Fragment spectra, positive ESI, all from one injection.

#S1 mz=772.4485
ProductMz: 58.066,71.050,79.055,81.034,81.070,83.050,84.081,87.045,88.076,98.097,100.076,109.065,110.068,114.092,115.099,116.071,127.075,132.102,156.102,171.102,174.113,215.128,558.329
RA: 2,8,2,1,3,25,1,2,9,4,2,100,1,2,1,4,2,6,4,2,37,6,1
label: C3H8N+,C4H7O+,C6H7+,C5H5O+,C6H9+,C5H7O+,C5H10N+,C4H7O2+,C4H10NO+,C6H12N+,C5H10NO+,C7H9O+,-,C6H12NO+,-,C5H10NO2+,C7H11O2+,C6H14NO2+,C8H14NO2+,C9H15O3+,C8H16NO3+,C11H19O4+,C28H48NO10+
Result: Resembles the [M+H]+ spectrum of Turimycin H-5 (COC1C(O)CC(=O)OC(C)CC=CC=CC(O)C(C)CC(CC=O)C1OC1OC(C)C(OC2CC(C)(O)C(OC(=O)CC(C)C)C(C)O2)C(N(C)C)C1O, m/z 786.4634); the precursor differs by -CH2. Ion C39H66NO14+, neutral C39H65NO14. Most simply one CH2 fewer (demethylated form or lower homolog), position undetermined. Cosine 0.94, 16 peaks. It comes off at 6.2 min.

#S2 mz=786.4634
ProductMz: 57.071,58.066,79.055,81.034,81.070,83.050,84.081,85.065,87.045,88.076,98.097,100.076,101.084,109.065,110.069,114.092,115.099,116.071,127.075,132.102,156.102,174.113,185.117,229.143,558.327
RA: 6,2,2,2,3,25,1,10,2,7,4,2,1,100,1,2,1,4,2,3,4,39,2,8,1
label: C4H9+ from *CC(C)C,C3H8N+,C6H7+,C5H5O+,C6H9+,C5H7O+,C5H10N+,C5H9O+ from *C(=O)CC(C)C,C4H7O2+,C4H10NO+,C6H12N+,C5H10NO+,-,C7H9O+,-,C6H12NO+,-,C5H10NO2+,C7H11O2+,C6H14NO2+,C8H14NO2+,C8H16NO3+,C10H17O3+,C12H21O4+ from *C1CC(C)(O)C(OC(=O)CC(C)C)C(C)O1,C28H48NO10+
Result: Neutral formula C40H67NO14 ([M+H]+); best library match Turimycin H-5, SMILES COC1C(O)CC(=O)OC(C)CC=CC=CC(O)C(C)CC(CC=O)C1OC1OC(C)C(OC2CC(C)(O)C(OC(=O)CC(C)C)C(C)O2)C(N(C)C)C1O. Belongs to Organic oxygen compounds / Organooxygen compounds. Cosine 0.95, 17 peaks. It comes off at 6.2 min.

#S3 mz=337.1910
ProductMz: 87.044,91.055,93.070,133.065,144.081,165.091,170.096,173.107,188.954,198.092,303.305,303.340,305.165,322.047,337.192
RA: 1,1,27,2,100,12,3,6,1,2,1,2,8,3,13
label: -,C7H7+,C7H9+,C9H9O+,C10H10N+,C10H13O2+,-,C11H13N2+,-,-,-,-,C20H21N2O+ (loss of CH4O),-,C21H25N2O2+ (precursor)
Result: [M+H]+ of Catharanthine (C21H24N2O2); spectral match. CCC1=CC2CN3CCc4c([nH]c5ccccc45)C(C(=O)OC)(C2)C13 No standard was run, so an isomer is possible. (Alkaloids and derivatives / Ibogan-type alkaloids). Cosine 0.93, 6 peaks. It comes off at 6.0 min.

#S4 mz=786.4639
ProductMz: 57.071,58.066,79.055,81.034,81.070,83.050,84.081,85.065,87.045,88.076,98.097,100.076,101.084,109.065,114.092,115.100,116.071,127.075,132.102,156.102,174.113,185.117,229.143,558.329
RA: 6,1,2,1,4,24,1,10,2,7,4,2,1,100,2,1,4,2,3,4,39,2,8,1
label: C4H9+ from *CC(C)C,C3H8N+,C6H7+,C5H5O+,C6H9+,C5H7O+,C5H10N+,C5H9O+ from *C(=O)CC(C)C,C4H7O2+,C4H10NO+,C6H12N+,C5H10NO+,-,C7H9O+,C6H12NO+,-,C5H10NO2+,C7H11O2+,C6H14NO2+,C8H14NO2+,C8H16NO3+,C10H17O3+,C12H21O4+ from *C1CC(C)(O)C(OC(=O)CC(C)C)C(C)O1,C28H48NO10+
Result: [M+H]+ of Turimycin H-5 (C40H67NO14); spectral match. CC(C)CC(=O)OC1C(C)OC(OC2C(C)OC(OC3C(CC=O)CC(C)C(O)C=CC=CCC(C)OC(=O)CC(O)C3OC)C(O)C2N(C)C)CC1(C)O Isomers are not excluded. (Organic oxygen compounds / Organooxygen compounds). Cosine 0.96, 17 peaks. It comes off at 6.4 min.

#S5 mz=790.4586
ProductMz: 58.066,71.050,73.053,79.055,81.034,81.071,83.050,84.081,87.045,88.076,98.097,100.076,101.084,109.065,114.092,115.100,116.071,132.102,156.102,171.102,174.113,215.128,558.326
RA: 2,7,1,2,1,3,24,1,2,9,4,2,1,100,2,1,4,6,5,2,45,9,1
label: -,C4H7O+,-,-,-,-,C5H7O+,-,-,C4H10NO+,C6H12N+,-,-,C7H9O+,-,-,-,C6H14NO2+,C8H14NO2+,-,C8H16NO3+,C11H19O4+,-
Result: Composition C39H68NO15+; not identified further. Likely class: Fatty Acyls. Confidence 0.99. It comes off at 5.9 min.

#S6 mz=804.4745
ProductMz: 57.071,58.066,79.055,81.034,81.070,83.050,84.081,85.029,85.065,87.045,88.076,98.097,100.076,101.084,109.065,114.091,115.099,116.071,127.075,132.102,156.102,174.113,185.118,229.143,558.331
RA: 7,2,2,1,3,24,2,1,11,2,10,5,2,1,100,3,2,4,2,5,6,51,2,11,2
label: C4H9+,-,-,-,-,C5H7O+,-,-,C5H9O+,-,C4H10NO+,C6H12N+,-,-,C7H9O+,-,-,C5H10NO2+,-,C6H14NO2+,C8H14NO2+,C8H16NO3+,-,C12H21O4+,-
Result: Composition C40H70NO15+; not identified further. Confidence 0.99. It comes off at 6.2 min.

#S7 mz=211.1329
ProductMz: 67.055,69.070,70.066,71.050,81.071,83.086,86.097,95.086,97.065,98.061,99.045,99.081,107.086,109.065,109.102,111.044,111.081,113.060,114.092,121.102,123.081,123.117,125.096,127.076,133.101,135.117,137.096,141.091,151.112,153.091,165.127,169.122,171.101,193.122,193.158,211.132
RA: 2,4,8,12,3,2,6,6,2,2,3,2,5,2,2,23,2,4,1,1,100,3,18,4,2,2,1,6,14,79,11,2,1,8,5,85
label: -,C5H9+,-,C4H7O+,-,-,-,C7H11+,-,-,-,-,C8H11+,-,-,C6H7O2+,-,C6H9O2+ (loss of C6H10O),-,-,C8H11O+ (loss of C4H8O2),-,C8H13O+ (loss of C4H6O2),C7H11O2+ (loss of C5H8O),-,-,-,C8H13O2+ (loss of C4H6O),C10H15O+ (loss of C2H4O2),C9H13O2+ (loss of C3H6O),C11H17O+ (loss of CH2O2),-,-,C12H17O2+ (loss of H2O),-,C12H19O3+ (precursor)
Result: Composition C12H19O3+; not identified further. Confidence 1.00. It comes off at 6.2 min.

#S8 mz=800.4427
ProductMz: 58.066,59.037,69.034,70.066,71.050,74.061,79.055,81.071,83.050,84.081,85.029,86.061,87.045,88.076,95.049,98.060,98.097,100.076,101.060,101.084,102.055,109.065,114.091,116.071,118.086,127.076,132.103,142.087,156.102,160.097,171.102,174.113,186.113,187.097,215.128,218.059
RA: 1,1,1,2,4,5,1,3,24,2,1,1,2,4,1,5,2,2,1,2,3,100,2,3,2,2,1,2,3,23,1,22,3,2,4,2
label: C3H8N+,-,-,-,C4H7O+,C3H8NO+,C6H7+,C6H9+,C5H7O+,C5H10N+,C4H5O2+,-,C4H7O2+,C4H10NO+,C6H7O+,-,C6H12N+,C5H10NO+,C5H9O2+,-,-,C7H9O+,C6H12NO+,C5H10NO2+,-,C7H11O2+,C6H14NO2+,-,C8H14NO2+,-,-,C8H16NO3+,-,-,-,-
Result: Level 3: related to the [M+H]+ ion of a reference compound, COC1C(O)CC(=O)OC(C)C=CC=CCC(=O)C(C)CC(CC=O)C1OC1OC(C)C(OC2CC(C)(O)C(OC(=O)CC(C)C)C(C)O2)C(N(C)C)C1O, with +O (+15.9949 Da). So [M+H]+ of C40H65NO15. Likely change: an extra oxygen (hydroxylated or oxidized form). Treat the relationship as a lead only. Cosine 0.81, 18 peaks. It comes off at 5.8 min.

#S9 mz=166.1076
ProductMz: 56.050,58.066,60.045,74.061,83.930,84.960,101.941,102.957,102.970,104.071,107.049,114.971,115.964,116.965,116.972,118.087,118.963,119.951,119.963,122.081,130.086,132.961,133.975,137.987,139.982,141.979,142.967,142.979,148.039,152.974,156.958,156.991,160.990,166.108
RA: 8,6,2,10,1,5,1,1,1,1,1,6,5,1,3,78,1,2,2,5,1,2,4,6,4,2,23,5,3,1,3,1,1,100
label: C3H6N+,C3H8N+,-,C3H8NO+ (loss of C3H8O3),-,-,-,-,-,-,-,-,-,-,-,C5H12NO2+ (loss of CH4O2),-,-,-,C4H12NO3+ (loss of C2H4O),-,-,-,-,-,-,-,-,-,-,-,-,-,C6H16NO4+ (precursor)
Result: Composition C6H16NO4+; not identified further. Confidence 1.00. It comes off at 5.9 min.
Candidates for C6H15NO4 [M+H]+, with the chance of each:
  2-hydroxy-N,N-bis(2-hydroxyethyl)ethanamine oxide, [O-][N+](CCO)(CCO)CCO 27%
  other 73%

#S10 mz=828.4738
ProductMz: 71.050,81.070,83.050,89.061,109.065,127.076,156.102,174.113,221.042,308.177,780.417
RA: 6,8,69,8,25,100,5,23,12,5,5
label: C4H7O+,C6H9+,C5H7O+,-,C7H9O+,C7H11O2+,C8H14NO2+,C8H16NO3+,-,-,-
Result: Neutral formula C42H69NO15 ([M+H]+); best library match josamycin, SMILES COC1C(OC(C)=O)CC(=O)OC(C)CC=CC=CC(O)C(C)CC(CC=O)C1OC1OC(C)C(OC2CC(C)(O)C(OC(=O)CC(C)C)C(C)O2)C(N(C)C)C1O. A positional isomer or stereoisomer could give the same spectrum. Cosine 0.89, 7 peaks. It comes off at 6.3 min.

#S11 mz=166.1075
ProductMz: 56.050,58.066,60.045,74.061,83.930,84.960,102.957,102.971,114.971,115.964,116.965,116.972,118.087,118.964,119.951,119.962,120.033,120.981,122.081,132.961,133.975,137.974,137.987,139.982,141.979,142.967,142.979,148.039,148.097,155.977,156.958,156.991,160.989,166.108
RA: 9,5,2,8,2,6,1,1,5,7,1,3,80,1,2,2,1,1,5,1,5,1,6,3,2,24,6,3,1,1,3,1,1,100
label: C3H6N+,C3H8N+,-,C3H8NO+ (loss of C3H8O3),-,-,-,-,-,-,-,-,C5H12NO2+ (loss of CH4O2),-,-,-,-,-,C4H12NO3+ (loss of C2H4O),-,-,-,-,-,-,-,-,-,-,-,-,-,-,C6H16NO4+ (precursor)
Result: Composition C6H16NO4+; not identified further. Confidence 0.93. It comes off at 6.3 min.
Candidates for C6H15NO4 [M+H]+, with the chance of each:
  2-hydroxy-N,N-bis(2-hydroxyethyl)ethanamine oxide, [O-][N+](CCO)(CCO)CCO 48%
  other 52%

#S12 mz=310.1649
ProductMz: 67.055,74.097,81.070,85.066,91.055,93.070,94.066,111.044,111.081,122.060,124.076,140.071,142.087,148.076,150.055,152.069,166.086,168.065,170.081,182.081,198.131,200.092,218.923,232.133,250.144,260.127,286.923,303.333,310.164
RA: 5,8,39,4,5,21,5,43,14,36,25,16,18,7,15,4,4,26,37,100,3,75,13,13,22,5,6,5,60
label: C5H7+,C4H12N+,C6H9+,C5H9O+,C7H7+,C7H9+,C6H8N+,C6H7O2+,C7H11O+,C7H8NO+,C7H10NO+,C7H10NO2+,C7H12NO2+,C9H10NO+,C8H8NO2+,-,C9H12NO2+,C8H10NO3+,C8H12NO3+,C9H12NO3+,-,C9H14NO4+,-,C14H18NO2+ (loss of C2H6O3),C14H20NO3+ (loss of C2H4O2),-,-,-,C16H24NO5+ (precursor)
Result: Composition C16H24NO5+; not identified further. Likely class: Carboxylic acids and derivatives. Confidence 1.00. It comes off at 5.8 min.

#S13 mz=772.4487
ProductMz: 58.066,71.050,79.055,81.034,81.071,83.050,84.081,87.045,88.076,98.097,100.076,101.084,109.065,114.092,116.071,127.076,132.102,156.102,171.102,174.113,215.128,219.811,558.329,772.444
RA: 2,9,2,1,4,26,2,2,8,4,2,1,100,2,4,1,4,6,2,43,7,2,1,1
label: C3H8N+,C4H7O+,C6H7+,C5H5O+,C6H9+,C5H7O+,C5H10N+,C4H7O2+,C4H10NO+,C6H12N+,C5H10NO+,-,C7H9O+,C6H12NO+,C5H10NO2+,C7H11O2+,C6H14NO2+,C8H14NO2+,C9H15O3+,C8H16NO3+,C11H19O4+,-,C28H48NO10+,C39H66NO14+ (precursor)
Result: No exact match. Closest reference: Turimycin H-5, COC1C(O)CC(=O)OC(C)CC=CC=CC(O)C(C)CC(CC=O)C1OC1OC(C)C(OC2CC(C)(O)C(OC(=O)CC(C)C)C(C)O2)C(N(C)C)C1O ([M+H]+ 786.4634), shifted by -14.0157 (-CH2). That gives C39H65NO14 ([M+H]+). Reads as one CH2 fewer (demethylated form or lower homolog). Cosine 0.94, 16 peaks. It comes off at 6.4 min.

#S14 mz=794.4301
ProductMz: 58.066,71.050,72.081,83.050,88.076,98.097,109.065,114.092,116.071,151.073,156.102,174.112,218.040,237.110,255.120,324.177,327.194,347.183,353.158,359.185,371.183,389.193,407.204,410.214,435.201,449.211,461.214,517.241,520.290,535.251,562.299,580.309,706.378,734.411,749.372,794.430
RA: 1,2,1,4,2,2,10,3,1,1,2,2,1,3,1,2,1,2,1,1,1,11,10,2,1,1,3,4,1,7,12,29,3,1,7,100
label: -,C4H7O+,-,C5H7O+,C4H10NO+,C6H12N+,C7H9O+,C6H12NO+,C5H10NO2+,-,C8H14NO2+,C8H16NO3+,-,C11H18NaO4+,-,-,-,C18H28NaO5+,-,-,-,C20H30NaO6+,C20H32NaO7+,-,-,-,C23H34NaO8+,C26H38NaO9+,C26H43NNaO8+,C26H40NaO10+,C28H45NNaO9+,C28H47NNaO10+,C35H57NNaO12+ (loss of C4H8O2),-,C37H58NaO14+ (loss of C2H7N),C39H65NNaO14+ (precursor)
Result: Likely formula C39H65NO14 ([M+Na]+, ion C39H65NNaO14+). Likely class: Organooxygen compounds. Confidence 0.99. It comes off at 5.8 min.
Candidates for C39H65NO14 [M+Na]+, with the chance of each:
  Leucomycin A5, CCCC(=O)OC1C(C)OC(OC2C(C)OC(OC3C(CC=O)CC(C)C(O)C=CC=CCC(C)OC(=O)CC(O)C3OC)C(O)C2N(C)C)CC1(C)O 47%
  CCCC(=O)OC1(C)CC(OC2C(C)OC(OC3C(CC=O)CC(C)C(O)C=CC=CCC(C)OC(=O)CC(O)C3OC)C(O)C2N(C)C)OC(C)C1O 3%
  COC1C(O)CC(=O)OC(C)CC=CC=CC(O)C(C)CC(CC=O)C1OC1OC(C)C(OC2CC(C)(O)C(OC(=O)C(C)C)C(C)O2)C(N(C)C)C1O (in silico) 3%
  other 47%

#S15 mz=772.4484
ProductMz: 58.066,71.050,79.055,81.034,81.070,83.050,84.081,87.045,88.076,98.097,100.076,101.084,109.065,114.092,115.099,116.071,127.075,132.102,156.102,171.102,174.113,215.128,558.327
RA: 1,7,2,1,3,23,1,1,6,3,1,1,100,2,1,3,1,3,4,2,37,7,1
label: C3H8N+,C4H7O+,C6H7+,C5H5O+,C6H9+,C5H7O+,C5H10N+,C4H7O2+,C4H10NO+,C6H12N+,C5H10NO+,-,C7H9O+,C6H12NO+,-,C5H10NO2+,C7H11O2+,C6H14NO2+,C8H14NO2+,C9H15O3+,C8H16NO3+,C11H19O4+,C28H48NO10+
Result: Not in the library, but it fragments like Turimycin H-5 (COC1C(O)CC(=O)OC(C)CC=CC=CC(O)C(C)CC(CC=O)C1OC1OC(C)C(OC2CC(C)(O)C(OC(=O)CC(C)C)C(C)O2)C(N(C)C)C1O) offset by -14.0157 = -CH2. Likely C39H65NO14, observed as [M+H]+. Probably one CH2 fewer (demethylated form or lower homolog); the site is not known. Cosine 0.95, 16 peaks. It comes off at 6.0 min.

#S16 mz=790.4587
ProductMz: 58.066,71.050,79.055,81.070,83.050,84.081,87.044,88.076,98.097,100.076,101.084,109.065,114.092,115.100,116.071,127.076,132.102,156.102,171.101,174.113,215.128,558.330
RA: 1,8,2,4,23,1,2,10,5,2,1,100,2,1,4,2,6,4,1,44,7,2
label: -,C4H7O+,-,-,C5H7O+,-,-,C4H10NO+,C6H12N+,-,-,C7H9O+,-,-,C5H10NO2+,-,C6H14NO2+,C8H14NO2+,-,C8H16NO3+,C11H19O4+,-
Result: Composition C39H68NO15+; not identified further. Likely class: Fatty Acyls. Confidence 0.99. It comes off at 6.0 min.

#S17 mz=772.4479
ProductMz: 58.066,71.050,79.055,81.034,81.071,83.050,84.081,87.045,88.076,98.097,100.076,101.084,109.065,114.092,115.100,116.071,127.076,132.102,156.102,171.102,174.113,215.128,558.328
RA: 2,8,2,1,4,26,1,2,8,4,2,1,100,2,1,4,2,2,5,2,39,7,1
label: C3H8N+,C4H7O+,C6H7+,C5H5O+,C6H9+,C5H7O+,C5H10N+,C4H7O2+,C4H10NO+,C6H12N+,C5H10NO+,-,C7H9O+,C6H12NO+,-,C5H10NO2+,C7H11O2+,C6H14NO2+,C8H14NO2+,C9H15O3+,C8H16NO3+,C11H19O4+,C28H48NO10+
Result: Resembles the [M+H]+ spectrum of Turimycin H-5 (COC1C(O)CC(=O)OC(C)CC=CC=CC(O)C(C)CC(CC=O)C1OC1OC(C)C(OC2CC(C)(O)C(OC(=O)CC(C)C)C(C)O2)C(N(C)C)C1O, m/z 786.4634); the precursor differs by -CH2. Ion C39H66NO14+, neutral C39H65NO14. Reads as one CH2 fewer (demethylated form or lower homolog). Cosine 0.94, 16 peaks. It comes off at 5.9 min.

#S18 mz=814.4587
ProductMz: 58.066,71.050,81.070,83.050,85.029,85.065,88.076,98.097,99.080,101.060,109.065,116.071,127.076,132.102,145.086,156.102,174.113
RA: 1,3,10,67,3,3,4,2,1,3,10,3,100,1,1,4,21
label: -,C4H7O+,C6H9+,C5H7O+,C4H5O2+,C5H9O+,C4H10NO+,C6H12N+,-,-,C7H9O+,-,C7H11O2+,-,-,C8H14NO2+,C8H16NO3+
Result: Putatively midecamycin (C41H67NO15, [M+H]+): C1(N(C)C)C(O)C(OC2C(CC=O)CC(C)C(O)C=CC=CCC(C)OC(=O)CC(OC(=O)CC)C2OC)OC(C)C1OC1CC(C)(O)C(OC(=O)CC)C(C)O1. Class: Organic oxygen compounds / Organooxygen compounds. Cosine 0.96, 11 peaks. It comes off at 5.7 min.

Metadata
Instrument: Q Exactive HF
Preparation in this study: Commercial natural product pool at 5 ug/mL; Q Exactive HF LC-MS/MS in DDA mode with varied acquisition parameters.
Sample: material: commercial natural products pool; dose: 5 ug/mL; method: DDA, AGC target 5E5
Dataset: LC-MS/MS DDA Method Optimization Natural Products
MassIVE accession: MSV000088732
